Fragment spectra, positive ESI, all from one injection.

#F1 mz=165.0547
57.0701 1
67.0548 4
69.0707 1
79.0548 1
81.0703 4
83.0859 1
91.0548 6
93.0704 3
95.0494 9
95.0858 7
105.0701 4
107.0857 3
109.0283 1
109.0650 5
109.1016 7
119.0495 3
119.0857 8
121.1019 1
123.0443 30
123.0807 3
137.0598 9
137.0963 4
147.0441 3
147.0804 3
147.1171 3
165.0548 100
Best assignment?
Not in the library, but it fragments like Hydroxyphenyllactic acid (O=C(O)C(O)Cc1ccc(O)cc1) offset by -18.0106 = -H2O. 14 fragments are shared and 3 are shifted. Ion formula C9H9O3+. The formula is firmer than the structure. Elutes at 603 s.
Annotated peaks: m/z 67.0548 C5H7+ (loss of C4H2O3) | m/z 79.0548 C6H7+ (loss of C3H2O3) | m/z 81.0703 C6H9+ (loss of C3O3) | m/z 91.0548 C7H7+ (loss of C2H2O3) | m/z 93.0704 C7H9+ (loss of C2O3) | m/z 95.0494 C6H7O+ (loss of C3H2O2) | m/z 109.0650 C7H9O+ (loss of C2O2) | m/z 119.0495 C8H7O+ (loss of CH2O2) | m/z 123.0443 C7H7O2+ (loss of C2H2O) | m/z 137.0598 C8H9O2+ (loss of CO) | m/z 147.0441 C9H7O2+ (loss of H2O) | m/z 165.0548 precursor

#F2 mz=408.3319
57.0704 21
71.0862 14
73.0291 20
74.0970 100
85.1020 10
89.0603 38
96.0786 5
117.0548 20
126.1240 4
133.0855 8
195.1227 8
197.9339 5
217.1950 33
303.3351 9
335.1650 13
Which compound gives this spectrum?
Composition C21H46NO6+; not identified further. Estimated probability 0.98. Elutes at 649 s.
Annotated peaks: m/z 57.0704 C4H9+ | m/z 71.0862 C5H11+ | m/z 73.0291 C3H5O2+ | m/z 85.1020 C6H13+ | m/z 117.0548 C5H9O3+ | m/z 195.1227 C8H19O5+ | m/z 217.1950 C16H25+ (loss of C5H21NO6)

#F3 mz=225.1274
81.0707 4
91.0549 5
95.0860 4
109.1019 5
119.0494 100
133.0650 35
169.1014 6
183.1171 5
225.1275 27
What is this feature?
Composition C16H17O+; not identified further. Estimated probability 0.99. Elutes at 608 s.
Annotated peaks: m/z 81.0707 C6H9+ (loss of C10H8O) | m/z 91.0549 C7H7+ (loss of C9H10O) | m/z 95.0860 C7H11+ (loss of C9H6O) | m/z 109.1019 C8H13+ (loss of C8H4O) | m/z 119.0494 C8H7O+ (loss of C8H10) | m/z 133.0650 C9H9O+ (loss of C7H8) | m/z 169.1014 C13H13+ (loss of C3H4O) | m/z 183.1171 C14H15+ (loss of C2H2O) | m/z 225.1275 precursor

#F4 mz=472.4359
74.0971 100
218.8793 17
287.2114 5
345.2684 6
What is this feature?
Composition C28H58NO4+; not identified further. Estimated probability 0.96. Elutes at 666 s.
Annotated peaks: m/z 74.0971 C4H12N+

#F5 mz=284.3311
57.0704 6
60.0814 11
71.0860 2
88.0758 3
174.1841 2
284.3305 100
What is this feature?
Composition C19H42N+; not identified further. Estimated probability 1.00. Elutes at 694 s.
Annotated peaks: m/z 57.0704 C4H9+ | m/z 60.0814 C3H10N+ | m/z 71.0860 C5H11+ | m/z 284.3305 precursor

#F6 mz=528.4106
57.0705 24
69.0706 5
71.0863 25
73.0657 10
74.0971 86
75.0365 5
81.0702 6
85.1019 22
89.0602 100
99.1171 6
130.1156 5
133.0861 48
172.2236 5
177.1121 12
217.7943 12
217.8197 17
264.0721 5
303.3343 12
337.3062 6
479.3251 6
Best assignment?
Composition C26H58NO9+; not identified further. Estimated probability 0.96. Elutes at 595 s.
Annotated peaks: m/z 57.0705 C4H9+ | m/z 69.0706 C5H9+ | m/z 71.0863 C5H11+ | m/z 73.0657 C4H9O+ | m/z 81.0702 C6H9+ | m/z 85.1019 C6H13+ | m/z 89.0602 C4H9O2+ | m/z 99.1171 C7H15+ | m/z 133.0861 C6H13O3+ | m/z 177.1121 C8H17O4+

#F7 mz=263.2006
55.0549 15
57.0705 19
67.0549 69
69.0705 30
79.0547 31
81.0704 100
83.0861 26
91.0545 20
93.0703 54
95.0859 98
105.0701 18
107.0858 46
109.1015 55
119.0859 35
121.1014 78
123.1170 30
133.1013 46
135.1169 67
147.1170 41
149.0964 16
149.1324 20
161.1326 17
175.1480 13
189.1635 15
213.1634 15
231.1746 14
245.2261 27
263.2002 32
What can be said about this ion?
Composition C17H27O2+; not identified further. Likely class: Fatty Acyls. Estimated probability 1.00. Elutes at 639 s.
Annotated peaks: m/z 55.0549 C4H7+ | m/z 57.0705 C4H9+ | m/z 67.0549 C5H7+ (loss of C12H20O2) | m/z 69.0705 C5H9+ (loss of C12H18O2) | m/z 79.0547 C6H7+ (loss of C11H20O2) | m/z 81.0704 C6H9+ (loss of C11H18O2) | m/z 83.0861 C6H11+ (loss of C11H16O2) | m/z 91.0545 C7H7+ (loss of C10H20O2) | m/z 93.0703 C7H9+ (loss of C10H18O2) | m/z 95.0859 C7H11+ (loss of C10H16O2) | m/z 105.0701 C8H9+ (loss of C9H18O2) | m/z 107.0858 C8H11+ (loss of C9H16O2) | m/z 109.1015 C8H13+ (loss of C9H14O2) | m/z 119.0859 C9H11+ (loss of C8H16O2) | m/z 121.1014 C9H13+ (loss of C8H14O2) | m/z 123.1170 C9H15+ (loss of C8H12O2) | m/z 133.1013 C10H13+ (loss of C7H14O2) | m/z 135.1169 C10H15+ (loss of C7H12O2) | m/z 147.1170 C11H15+ (loss of C6H12O2) | m/z 149.0964 C10H13O+ (loss of C7H14O) | m/z 149.1324 C11H17+ (loss of C6H10O2) | m/z 161.1326 C12H17+ (loss of C5H10O2) | m/z 175.1480 C13H19+ (loss of C4H8O2) | m/z 189.1635 C14H21+ (loss of C3H6O2) | m/z 213.1634 C16H21+ (loss of CH6O2) | m/z 231.1746 C16H23O+ (loss of CH4O) | m/z 263.2002 precursor

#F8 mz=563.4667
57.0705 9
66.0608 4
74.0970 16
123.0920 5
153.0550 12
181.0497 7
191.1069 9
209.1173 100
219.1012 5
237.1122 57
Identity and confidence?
Likely formula C35H62O5 ([M+H]+, ion C35H63O5+). Estimated probability 0.93. Elutes at 672 s.
Annotated peaks: m/z 57.0705 C4H9+ | m/z 153.0550 C8H9O3+ | m/z 181.0497 C9H9O4+ | m/z 191.1069 C12H15O2+ | m/z 209.1173 C12H17O3+ | m/z 219.1012 C13H15O3+ | m/z 237.1122 C13H17O4+

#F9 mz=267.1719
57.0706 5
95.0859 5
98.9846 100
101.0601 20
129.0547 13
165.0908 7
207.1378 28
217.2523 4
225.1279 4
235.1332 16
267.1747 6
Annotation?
Likely formula C12H27O4P ([M+H]+, ion C12H28O4P+). Likely class: Organic phosphoric acids and derivatives. Estimated probability 0.96. Elutes at 589 s.
Chance of each structure for C12H27O4P [M+H]+: Tributyl phosphate, CCCCOP(=O)(OCCCC)OCCCC, p=30% | Triisobutyl phosphate, CC(C)COP(=O)(OCC(C)C)OCC(C)C, p=4% | tritert-butyl phosphate, CC(C)(C)OP(=O)(OC(C)(C)C)OC(C)(C)C, p=3% | something else, p=63%
Annotated peaks: m/z 57.0706 C4H9+ | m/z 95.0859 C7H11+ (loss of C5H17O4P) | m/z 98.9846 H4O4P+ (loss of C12H24) | m/z 267.1747 precursor

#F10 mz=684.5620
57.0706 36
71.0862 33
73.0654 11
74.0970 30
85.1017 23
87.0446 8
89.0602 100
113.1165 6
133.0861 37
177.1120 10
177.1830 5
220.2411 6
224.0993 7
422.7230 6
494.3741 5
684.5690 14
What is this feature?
Composition C36H78NO10+; not identified further. Likely class: Organooxygen compounds. Estimated probability 0.99. Elutes at 712 s.
Annotated peaks: m/z 57.0706 C4H9+ | m/z 71.0862 C5H11+ | m/z 73.0654 C4H9O+ | m/z 85.1017 C6H13+ | m/z 87.0446 C4H7O2+ | m/z 684.5690 precursor

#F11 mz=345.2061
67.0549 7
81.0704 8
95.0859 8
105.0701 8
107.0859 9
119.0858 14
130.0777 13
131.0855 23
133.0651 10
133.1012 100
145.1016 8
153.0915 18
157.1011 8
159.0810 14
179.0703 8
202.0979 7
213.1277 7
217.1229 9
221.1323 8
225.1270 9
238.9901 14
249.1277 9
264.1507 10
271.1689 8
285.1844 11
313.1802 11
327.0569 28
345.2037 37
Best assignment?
Composition C21H29O4+; not identified further. Estimated probability 1.00. Elutes at 597 s.
Annotated peaks: m/z 67.0549 C5H7+ | m/z 81.0704 C6H9+ | m/z 95.0859 C7H11+ | m/z 105.0701 C8H9+ | m/z 107.0859 C8H11+ | m/z 119.0858 C9H11+ | m/z 130.0777 C10H10+• | m/z 131.0855 C10H11+ | m/z 133.0651 C9H9O+ | m/z 133.1012 C10H13+ | m/z 145.1016 C11H13+ | m/z 153.0915 C9H13O2+ (loss of C12H16O2) | m/z 157.1011 C12H13+ (loss of C9H16O4) | m/z 159.0810 C11H11O+ (loss of C10H18O3) | m/z 179.0703 C10H11O3+ (loss of C11H18O) | m/z 213.1277 C15H17O+ (loss of C6H12O3) | m/z 217.1229 C14H17O2+ (loss of C7H12O2) | m/z 225.1270 C16H17O+ (loss of C5H12O3) | m/z 249.1277 C18H17O+ (loss of C3H12O3) | m/z 271.1689 C18H23O2+ (loss of C3H6O2) | m/z 313.1802 C20H25O3+ (loss of CH4O) | m/z 345.2037 precursor

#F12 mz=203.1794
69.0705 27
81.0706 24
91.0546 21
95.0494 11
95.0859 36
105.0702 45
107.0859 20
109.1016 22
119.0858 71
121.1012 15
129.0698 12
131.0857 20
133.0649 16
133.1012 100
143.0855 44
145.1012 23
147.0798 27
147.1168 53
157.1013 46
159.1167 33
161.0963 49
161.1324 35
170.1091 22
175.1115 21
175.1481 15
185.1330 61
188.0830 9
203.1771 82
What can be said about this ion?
Composition C15H23+; not identified further. Estimated probability 1.00. Elutes at 600 s.
Annotated peaks: m/z 69.0705 C5H9+ (loss of C10H14) | m/z 81.0706 C6H9+ (loss of C9H14) | m/z 91.0546 C7H7+ (loss of C8H16) | m/z 95.0859 C7H11+ (loss of C8H12) | m/z 105.0702 C8H9+ (loss of C7H14) | m/z 107.0859 C8H11+ (loss of C7H12) | m/z 109.1016 C8H13+ (loss of C7H10) | m/z 119.0858 C9H11+ (loss of C6H12) | m/z 121.1012 C9H13+ (loss of C6H10) | m/z 131.0857 C10H11+ (loss of C5H12) | m/z 133.1012 C10H13+ (loss of C5H10) | m/z 145.1012 C11H13+ (loss of C4H10) | m/z 147.1168 C11H15+ (loss of C4H8) | m/z 159.1167 C12H15+ (loss of C3H8) | m/z 161.1324 C12H17+ (loss of C3H6) | m/z 175.1481 C13H19+ (loss of C2H4)

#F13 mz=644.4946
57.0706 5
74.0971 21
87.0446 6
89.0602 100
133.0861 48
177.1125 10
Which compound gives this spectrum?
Composition C32H70NO11+; not identified further. Likely class: Organooxygen compounds. Estimated probability 0.92. Elutes at 620 s.
Annotated peaks: m/z 57.0706 C4H9+ | m/z 87.0446 C4H7O2+ | m/z 89.0602 C4H9O2+ | m/z 133.0861 C6H13O3+ | m/z 177.1125 C8H17O4+

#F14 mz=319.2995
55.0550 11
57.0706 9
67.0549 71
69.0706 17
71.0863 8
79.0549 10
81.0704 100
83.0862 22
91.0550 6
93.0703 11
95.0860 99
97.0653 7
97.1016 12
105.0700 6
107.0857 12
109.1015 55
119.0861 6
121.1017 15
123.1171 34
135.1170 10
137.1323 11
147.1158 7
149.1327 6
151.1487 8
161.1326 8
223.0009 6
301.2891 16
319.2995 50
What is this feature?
Composition C22H39O+; not identified further. Likely class: Fatty Acyls. Estimated probability 1.00. Elutes at 699 s.
Annotated peaks: m/z 55.0550 C4H7+ | m/z 57.0706 C4H9+ | m/z 67.0549 C5H7+ | m/z 69.0706 C5H9+ | m/z 71.0863 C5H11+ | m/z 79.0549 C6H7+ | m/z 81.0704 C6H9+ | m/z 83.0862 C6H11+ | m/z 91.0550 C7H7+ | m/z 93.0703 C7H9+ | m/z 95.0860 C7H11+ | m/z 97.0653 C6H9O+ | m/z 97.1016 C7H13+ | m/z 105.0700 C8H9+ | m/z 107.0857 C8H11+ | m/z 109.1015 C8H13+ | m/z 119.0861 C9H11+ | m/z 121.1017 C9H13+ (loss of C13H26O) | m/z 123.1171 C9H15+ (loss of C13H24O) | m/z 135.1170 C10H15+ (loss of C12H24O) | m/z 137.1323 C10H17+ (loss of C12H22O) | m/z 149.1327 C11H17+ (loss of C11H22O) | m/z 151.1487 C11H19+ (loss of C11H20O) | m/z 161.1326 C12H17+ (loss of C10H22O) | m/z 301.2891 C22H37+ (loss of H2O) | m/z 319.2995 precursor

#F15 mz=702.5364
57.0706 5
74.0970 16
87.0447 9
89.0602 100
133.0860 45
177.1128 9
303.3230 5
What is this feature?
Likely formula C35H72O12 ([M+NH4]+, ion C35H76NO12+). Likely class: Organooxygen compounds. Estimated probability 0.91. Elutes at 633 s.
Chance of each structure for C35H72O12 [M+NH4]+: CCCCCCCCCCCCCOCCOCCOCCOCCOCCOCCOCCOCCOCCOCCOCCO, p=30% | CC(C)CCCCCCCCCCOCCOCCOCCOCCOCCOCCOCCOCCOCCOCCOCCO, p=8% | something else, p=62%
Annotated peaks: m/z 57.0706 C4H9+ | m/z 87.0447 C4H7O2+ | m/z 89.0602 C4H9O2+ | m/z 133.0860 C6H13O3+ | m/z 177.1128 C8H17O4+

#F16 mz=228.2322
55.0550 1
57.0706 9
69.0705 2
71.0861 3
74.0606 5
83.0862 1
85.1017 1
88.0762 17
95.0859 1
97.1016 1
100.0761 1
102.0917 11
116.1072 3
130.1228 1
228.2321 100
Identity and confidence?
Tetradecanamide, CCCCCCCCCCCCCC(N)=O or a close isomer (C14H29NO, [M+H]+). Estimated probability 0.93. Elutes at 618 s.
Chance of each structure for C14H29NO [M+H]+: Tetradecanamide, CCCCCCCCCCCCCC(N)=O, p=93% | something else, p=7%
Annotated peaks: m/z 55.0550 C4H7+ (loss of C10H23NO) | m/z 57.0706 C4H9+ (loss of C10H21NO) | m/z 69.0705 C5H9+ (loss of C9H21NO) | m/z 71.0861 C5H11+ (loss of C9H19NO) | m/z 74.0606 C3H8NO+ (loss of C11H22) | m/z 83.0862 C6H11+ (loss of C8H19NO) | m/z 85.1017 C6H13+ (loss of C8H17NO) | m/z 88.0762 C4H10NO+ (loss of C10H20) | m/z 95.0859 C7H11+ (loss of C7H19NO) | m/z 97.1016 C7H13+ (loss of C7H17NO) | m/z 100.0761 C5H10NO+ (loss of C9H20) | m/z 102.0917 C5H12NO+ (loss of C9H18) | m/z 116.1072 C6H14NO+ (loss of C8H16) | m/z 130.1228 C7H16NO+ (loss of C7H14) | m/z 228.2321 precursor

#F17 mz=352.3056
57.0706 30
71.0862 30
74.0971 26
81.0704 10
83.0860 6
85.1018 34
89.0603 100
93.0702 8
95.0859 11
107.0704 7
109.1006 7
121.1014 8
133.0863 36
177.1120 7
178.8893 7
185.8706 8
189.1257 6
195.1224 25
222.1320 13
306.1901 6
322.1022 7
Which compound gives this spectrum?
Composition C18H42NO5+; not identified further. Estimated probability 1.00. Elutes at 596 s.
Annotated peaks: m/z 57.0706 C4H9+ | m/z 71.0862 C5H11+ | m/z 81.0704 C6H9+ | m/z 83.0860 C6H11+ | m/z 85.1018 C6H13+ | m/z 93.0702 C7H9+ | m/z 95.0859 C7H11+ | m/z 107.0704 C4H11O3+ | m/z 109.1006 C8H13+ | m/z 121.1014 C9H13+ | m/z 195.1224 C8H19O5+ (loss of C10H23N)

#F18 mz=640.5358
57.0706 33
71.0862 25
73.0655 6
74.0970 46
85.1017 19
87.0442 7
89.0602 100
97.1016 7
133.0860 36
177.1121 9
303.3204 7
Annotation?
Composition C34H74NO9+; not identified further. Estimated probability 0.98. Elutes at 713 s.
Annotated peaks: m/z 57.0706 C4H9+ | m/z 71.0862 C5H11+ | m/z 73.0655 C4H9O+ | m/z 85.1017 C6H13+ | m/z 87.0442 C4H7O2+ | m/z 97.1016 C7H13+

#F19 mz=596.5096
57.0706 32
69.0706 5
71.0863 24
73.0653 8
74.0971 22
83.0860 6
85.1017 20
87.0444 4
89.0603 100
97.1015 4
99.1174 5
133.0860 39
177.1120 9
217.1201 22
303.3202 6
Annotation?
Composition C32H70NO8+; not identified further. Estimated probability 0.99. Elutes at 714 s.
Annotated peaks: m/z 57.0706 C4H9+ | m/z 69.0706 C5H9+ | m/z 71.0863 C5H11+ | m/z 73.0653 C4H9O+ | m/z 83.0860 C6H11+ | m/z 85.1017 C6H13+ | m/z 87.0444 C4H7O2+ | m/z 97.1015 C7H13+ | m/z 99.1174 C7H15+

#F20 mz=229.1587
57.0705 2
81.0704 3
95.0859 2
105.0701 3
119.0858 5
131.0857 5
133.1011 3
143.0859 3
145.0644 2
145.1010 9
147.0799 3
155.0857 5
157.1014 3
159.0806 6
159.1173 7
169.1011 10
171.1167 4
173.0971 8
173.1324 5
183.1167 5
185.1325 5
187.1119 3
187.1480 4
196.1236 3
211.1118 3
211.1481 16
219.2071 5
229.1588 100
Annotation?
Composition C16H21O+; not identified further. Estimated probability 1.00. Elutes at 622 s.
Annotated peaks: m/z 57.0705 C4H9+ (loss of C12H12O) | m/z 81.0704 C6H9+ (loss of C10H12O) | m/z 95.0859 C7H11+ (loss of C9H10O) | m/z 105.0701 C8H9+ (loss of C8H12O) | m/z 119.0858 C9H11+ (loss of C7H10O) | m/z 131.0857 C10H11+ (loss of C6H10O) | m/z 133.1011 C10H13+ (loss of C6H8O) | m/z 143.0859 C11H11+ (loss of C5H10O) | m/z 145.0644 C10H9O+ (loss of C6H12) | m/z 145.1010 C11H13+ (loss of C5H8O) | m/z 147.0799 C10H11O+ (loss of C6H10) | m/z 155.0857 C12H11+ (loss of C4H10O) | m/z 157.1014 C12H13+ (loss of C4H8O) | m/z 159.0806 C11H11O+ (loss of C5H10) | m/z 159.1173 C12H15+ (loss of C4H6O) | m/z 169.1011 C13H13+ (loss of C3H8O) | m/z 171.1167 C13H15+ (loss of C3H6O) | m/z 173.0971 C12H13O+ (loss of C4H8) | m/z 173.1324 C13H17+ (loss of C3H4O) | m/z 183.1167 C14H15+ (loss of C2H6O) | m/z 185.1325 C14H17+ (loss of C2H4O) | m/z 187.1119 C13H15O+ (loss of C3H6) | m/z 187.1480 C14H19+ (loss of C2H2O) | m/z 211.1481 C16H19+ (loss of H2O) | m/z 229.1588 precursor

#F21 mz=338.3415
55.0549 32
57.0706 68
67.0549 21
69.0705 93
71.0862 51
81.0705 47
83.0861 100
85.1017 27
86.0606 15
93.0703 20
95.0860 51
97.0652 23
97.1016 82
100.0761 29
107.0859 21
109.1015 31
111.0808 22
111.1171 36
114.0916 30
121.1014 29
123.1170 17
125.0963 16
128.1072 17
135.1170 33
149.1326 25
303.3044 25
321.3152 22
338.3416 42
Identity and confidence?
Composition C22H44NO+; not identified further. Possibly formed in the source. Estimated probability 1.00. Elutes at 703 s.
Annotated peaks: m/z 55.0549 C4H7+ | m/z 57.0706 C4H9+ | m/z 67.0549 C5H7+ | m/z 69.0705 C5H9+ | m/z 71.0862 C5H11+ | m/z 81.0705 C6H9+ | m/z 83.0861 C6H11+ | m/z 85.1017 C6H13+ | m/z 86.0606 C4H8NO+ | m/z 93.0703 C7H9+ | m/z 95.0860 C7H11+ | m/z 97.0652 C6H9O+ | m/z 97.1016 C7H13+ | m/z 100.0761 C5H10NO+ | m/z 107.0859 C8H11+ | m/z 109.1015 C8H13+ | m/z 111.0808 C7H11O+ | m/z 111.1171 C8H15+ | m/z 114.0916 C6H12NO+ | m/z 121.1014 C9H13+ | m/z 123.1170 C9H15+ | m/z 125.0963 C8H13O+ | m/z 128.1072 C7H14NO+ | m/z 135.1170 C10H15+ | m/z 149.1326 C11H17+ (loss of C11H27NO) | m/z 303.3044 C22H39+ (loss of H2O + NH3) | m/z 321.3152 C22H41O+ (loss of NH3) | m/z 338.3416 precursor

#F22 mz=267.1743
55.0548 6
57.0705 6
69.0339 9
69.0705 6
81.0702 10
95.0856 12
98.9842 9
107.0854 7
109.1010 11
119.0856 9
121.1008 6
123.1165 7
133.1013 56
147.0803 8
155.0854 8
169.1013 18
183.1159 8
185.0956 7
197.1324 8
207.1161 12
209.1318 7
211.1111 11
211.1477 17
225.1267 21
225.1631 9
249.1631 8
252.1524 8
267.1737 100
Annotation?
Composition C19H23O+; not identified further. Estimated probability 0.99. Elutes at 622 s.
Annotated peaks: m/z 55.0548 C4H7+ | m/z 57.0705 C4H9+ | m/z 69.0339 C4H5O+ (loss of C15H18) | m/z 69.0705 C5H9+ (loss of C14H14O) | m/z 81.0702 C6H9+ (loss of C13H14O) | m/z 95.0856 C7H11+ (loss of C12H12O) | m/z 107.0854 C8H11+ (loss of C11H12O) | m/z 109.1010 C8H13+ (loss of C11H10O) | m/z 119.0856 C9H11+ (loss of C10H12O) | m/z 121.1008 C9H13+ (loss of C10H10O) | m/z 123.1165 C9H15+ (loss of C10H8O) | m/z 133.1013 C10H13+ (loss of C9H10O) | m/z 147.0803 C10H11O+ (loss of C9H12) | m/z 155.0854 C12H11+ (loss of C7H12O) | m/z 169.1013 C13H13+ (loss of C6H10O) | m/z 185.0956 C13H13O+ (loss of C6H10) | m/z 197.1324 C15H17+ (loss of C4H6O) | m/z 211.1477 C16H19+ (loss of C3H4O) | m/z 252.1524 C18H20O+• | m/z 267.1737 precursor

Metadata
Source given for the study: environmental samples
Mass spectrometer: Q Exactive HF
Preparation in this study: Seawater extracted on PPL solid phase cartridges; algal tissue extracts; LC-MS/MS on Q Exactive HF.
Water position: Mid_water
Extract: PPL solid phase extraction
Material: seawater dissolved organic matter
Setting: kelp forest site 1
Dataset: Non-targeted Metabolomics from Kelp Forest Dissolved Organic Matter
